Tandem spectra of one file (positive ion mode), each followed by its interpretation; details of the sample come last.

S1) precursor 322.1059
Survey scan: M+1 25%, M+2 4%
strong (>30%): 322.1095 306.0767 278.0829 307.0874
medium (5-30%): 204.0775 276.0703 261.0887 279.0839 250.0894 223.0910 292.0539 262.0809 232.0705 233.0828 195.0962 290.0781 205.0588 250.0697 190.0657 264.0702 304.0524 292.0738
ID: The ion is C19H16NO4+. Eluted at 27 s. CE 20.

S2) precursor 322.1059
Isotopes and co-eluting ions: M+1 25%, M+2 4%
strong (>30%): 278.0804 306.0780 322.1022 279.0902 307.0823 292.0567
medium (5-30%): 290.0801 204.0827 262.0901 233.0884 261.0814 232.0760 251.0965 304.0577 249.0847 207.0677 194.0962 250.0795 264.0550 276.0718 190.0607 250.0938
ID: The ion is C19H16NO4+. Eluted at 27 s. CE 20.

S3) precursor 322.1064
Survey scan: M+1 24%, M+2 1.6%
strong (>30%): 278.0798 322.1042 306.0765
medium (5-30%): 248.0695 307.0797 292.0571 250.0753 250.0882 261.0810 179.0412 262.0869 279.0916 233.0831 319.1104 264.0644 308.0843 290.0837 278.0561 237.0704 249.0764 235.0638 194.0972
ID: The ion is C19H16NO4+. Eluted at 31 s. CE 20.

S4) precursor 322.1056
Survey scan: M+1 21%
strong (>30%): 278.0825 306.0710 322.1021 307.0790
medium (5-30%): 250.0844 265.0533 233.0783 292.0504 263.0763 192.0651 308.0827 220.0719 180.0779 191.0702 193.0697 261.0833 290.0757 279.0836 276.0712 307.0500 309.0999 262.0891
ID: Unknown. Eluted at 33 s. CE 20.

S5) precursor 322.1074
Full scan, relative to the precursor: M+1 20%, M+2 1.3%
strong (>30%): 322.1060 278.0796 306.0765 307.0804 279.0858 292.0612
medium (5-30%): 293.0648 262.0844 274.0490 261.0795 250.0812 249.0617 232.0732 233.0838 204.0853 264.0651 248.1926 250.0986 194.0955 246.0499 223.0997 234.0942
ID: Main product ions: 306.0765 C18H12NO4+, 278.0796 C17H12NO3+. The ion is C19H16NO4+. Eluted at 30 s. CE 20.

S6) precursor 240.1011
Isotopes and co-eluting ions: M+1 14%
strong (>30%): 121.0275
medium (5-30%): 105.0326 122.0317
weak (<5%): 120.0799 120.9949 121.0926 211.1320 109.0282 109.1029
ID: Peaks explained: 121.0275 C7H5O2+, 105.0326 C7H5O+. Tentative composition C15H14NO2+. Eluted at 24 s. CE 20.

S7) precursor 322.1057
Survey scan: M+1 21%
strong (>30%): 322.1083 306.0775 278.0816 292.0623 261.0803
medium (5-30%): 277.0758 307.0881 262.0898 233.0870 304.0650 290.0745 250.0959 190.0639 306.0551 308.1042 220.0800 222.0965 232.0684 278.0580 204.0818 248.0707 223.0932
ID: Main product ions: 306.0775 C18H12NO4+, 292.0623 C17H10NO4+, 278.0816 C17H12NO3+, 248.0707 C16H10NO2+, 204.0818 C15H10N+, 190.0639 C14H8N+. The ion is C19H16NO4+. Eluted at 32 s. CE 20.

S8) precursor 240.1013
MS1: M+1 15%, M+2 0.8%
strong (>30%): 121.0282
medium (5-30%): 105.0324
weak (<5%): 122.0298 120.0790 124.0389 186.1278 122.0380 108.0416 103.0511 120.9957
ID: Fragments: 121.0282 C7H5O2+, 105.0324 C7H5O+. Tentative composition C15H14NO2+. Eluted at 25 s. CE 20.

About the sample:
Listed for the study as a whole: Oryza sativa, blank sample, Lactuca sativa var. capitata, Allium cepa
Mass spectrometer: Waters Xevo G2 Q-Tof
Sample: tissue: shoot system; organism: Houttuynia cordata
Study: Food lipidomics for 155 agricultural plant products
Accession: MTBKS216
